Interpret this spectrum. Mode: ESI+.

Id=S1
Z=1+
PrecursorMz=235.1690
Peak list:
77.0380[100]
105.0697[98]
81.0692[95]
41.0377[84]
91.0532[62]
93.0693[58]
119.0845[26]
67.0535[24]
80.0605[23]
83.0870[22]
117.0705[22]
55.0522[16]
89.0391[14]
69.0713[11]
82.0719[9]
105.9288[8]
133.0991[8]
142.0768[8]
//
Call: Likely formula C15H22O2 ([M+H]+, ion C15H23O2+). RT = 1.6 min.
Annotated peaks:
  41.0377: C3H5+ (C12H18O2 lost)
  67.0535: C5H7+ (C10H16O2 lost)
  77.0380: C6H5+ (C9H18O2 lost)
  81.0692: C6H9+ (C9H14O2 lost)
  89.0391: C7H5+ (C8H18O2 lost)
  91.0532: C7H7+ (C8H16O2 lost)
  93.0693: C7H9+ (C8H14O2 lost)
  105.0697: C8H9+ (C7H14O2 lost)
  117.0705: C9H9+ (C6H14O2 lost)
  119.0845: C9H11+ (C6H12O2 lost)

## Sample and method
Sample origin: Thapsia garganica
Preparation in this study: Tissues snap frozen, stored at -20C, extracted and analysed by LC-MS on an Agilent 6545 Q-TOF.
Data set: Thapsia Chemical Defense
Repository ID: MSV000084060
